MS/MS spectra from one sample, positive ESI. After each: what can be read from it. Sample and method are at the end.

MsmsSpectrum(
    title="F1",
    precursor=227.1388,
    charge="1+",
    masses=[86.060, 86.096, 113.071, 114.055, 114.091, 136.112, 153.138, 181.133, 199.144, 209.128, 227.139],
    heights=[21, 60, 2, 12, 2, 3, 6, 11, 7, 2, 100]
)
C11H19N2O3+; most likely C11H18N2O3 as [M+H]+. No structure assigned. (p = 0.98). Elutes at 94 s.
Annotated peaks: 86.060 C4H8NO+; 86.096 C5H12N+; 114.055 C5H8NO2+; 136.112 C9H14N+; 153.138 C9H17N2+; 181.133 C10H17N2O+; 199.144 C10H19N2O2+; 209.128 C11H17N2O2+; 227.139 C11H19N2O3+ precursor
Chance of each structure for C11H18N2O3 [M+H]+: CC(C)CC1NC(=O)C2C(O)CCN2C1=O (27%); cyclo(L-Leu-L-4-Hyp), CC(C)CC1NC(=O)C2CC(O)CN2C1=O (12%); cyclo(2-Hydroxy-Pro-Leu), CC(C)CC1NC(=O)C2(O)CCCN2C1=O (9%); CCC(C)C1NC(=O)C2C(O)CCN2C1=O (6%); CC(C)CC1N=C(O)C2CCC(O)N2C1=O (6%); not listed (40%)

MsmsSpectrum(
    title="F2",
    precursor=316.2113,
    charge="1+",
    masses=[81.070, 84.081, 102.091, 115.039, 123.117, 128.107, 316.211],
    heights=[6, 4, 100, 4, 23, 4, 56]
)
C16H30NO5+; most likely C16H29NO5 as [M+H]+. No structure assigned. (p = 0.91). Elutes at 95 s.
Annotated peaks: 81.070 C6H9+; 102.091 C5H12NO+; 115.039 C5H7O3+; 123.117 C9H15+; 316.211 C16H30NO5+ precursor
Chance of each structure for C16H29NO5 [M+H]+: COC(=O)CCC(=O)OCCN1C(C)(C)CC(O)CC1(C)C (11%); CC1(C)CC(OC(=O)CCCC(=O)O)CC(C)(C)N1CCO (in silico) (3%); COC(=O)CCC(=O)OC1CC(C)(C)N(CCO)C(C)(C)C1 (in silico) (3%); not listed (83%)

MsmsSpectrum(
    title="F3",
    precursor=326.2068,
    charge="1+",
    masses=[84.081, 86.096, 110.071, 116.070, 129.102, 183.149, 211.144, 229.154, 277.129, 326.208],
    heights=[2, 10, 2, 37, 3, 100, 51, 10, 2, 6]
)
C16H28N3O4+; most likely C16H27N3O4 as [M+H]+. No structure assigned. (p = 1.00). Elutes at 100 s.
Annotated peaks: 86.096 C5H12N+; 116.070 C5H10NO2+; 183.149 C10H19N2O+; 211.144 C11H19N2O2+; 229.154 C11H21N2O3+; 326.208 C16H28N3O4+ precursor
Chance of each structure for C16H27N3O4 [M+H]+: Pro-Ile-Pro, CCC(C)C(NC(=O)C1CCCN1)C(=O)N1CCCC1C(=O)O (47%); Pro-Leu-Pro, CC(C)CC(NC(=O)C1CCCN1)C(=O)N1CCCC1C(=O)O (14%); not listed (39%)

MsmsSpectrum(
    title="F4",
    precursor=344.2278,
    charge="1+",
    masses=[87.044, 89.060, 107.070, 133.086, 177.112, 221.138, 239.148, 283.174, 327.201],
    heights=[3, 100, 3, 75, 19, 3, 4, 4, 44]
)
Best structure, with high confidence: heptaethylene glycol, OCCOCCOCCOCCOCCOCCOCCO (C14H30O8, [M+NH4]+). Class: Organooxygen compounds. (p = 0.96). Elutes at 105 s.
Annotated peaks: 89.060 C4H9O2+; 133.086 C6H13O3+; 177.112 C8H17O4+; 327.201 C14H31O8+
Chance of each structure for C14H30O8 [M+NH4]+: heptaethylene glycol, OCCOCCOCCOCCOCCOCCOCCO (96%); not listed (4%)

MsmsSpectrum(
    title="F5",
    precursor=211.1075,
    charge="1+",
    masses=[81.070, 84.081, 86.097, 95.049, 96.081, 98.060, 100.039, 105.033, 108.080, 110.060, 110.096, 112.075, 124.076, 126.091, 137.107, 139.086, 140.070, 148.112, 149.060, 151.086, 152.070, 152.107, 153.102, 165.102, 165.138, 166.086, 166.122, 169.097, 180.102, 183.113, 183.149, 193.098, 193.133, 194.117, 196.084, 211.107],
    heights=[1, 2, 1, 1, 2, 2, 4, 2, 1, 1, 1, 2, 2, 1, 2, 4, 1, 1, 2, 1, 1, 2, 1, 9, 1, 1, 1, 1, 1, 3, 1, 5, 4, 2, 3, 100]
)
Ion formula probably C10H15N2O3+. (p = 0.76). Elutes at 106 s.
Annotated peaks: 81.070 C6H9+; 84.081 C5H10N+; 86.097 C5H12N+; 95.049 C6H7O+; 96.081 C6H10N+; 98.060 C5H8NO+; 100.039 C4H6NO2+; 105.033 C7H5O+; 108.080 C7H10N+; 110.060 C6H8NO+; 110.096 C7H12N+; 112.075 C6H10NO+; 124.076 C7H10NO+; 126.091 C7H12NO+; 137.107 C8H13N2+; 139.086 C7H11N2O+; 140.070 C7H10NO2+; 149.060 C9H9O2+; 151.086 C8H11N2O+; 152.070 C8H10NO2+; 152.107 C9H14NO+; 153.102 C8H13N2O+; 165.102 C9H13N2O+; 166.086 C9H12NO2+; 169.097 C8H13N2O2+; 183.113 C9H15N2O2+; 193.098 C10H13N2O2+; 196.084 C9H12N2O3+•; 211.107 C10H15N2O3+ precursor

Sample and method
Sample origin: Homo sapiens
MS platform: Q Exactive
Material: tooth powder
Extract: methanol-water (1:1)
Clinical group: no disease reported
Method: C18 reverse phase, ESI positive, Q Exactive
Title: phase2 1000 teeth
Keywords: Teeth, Stains
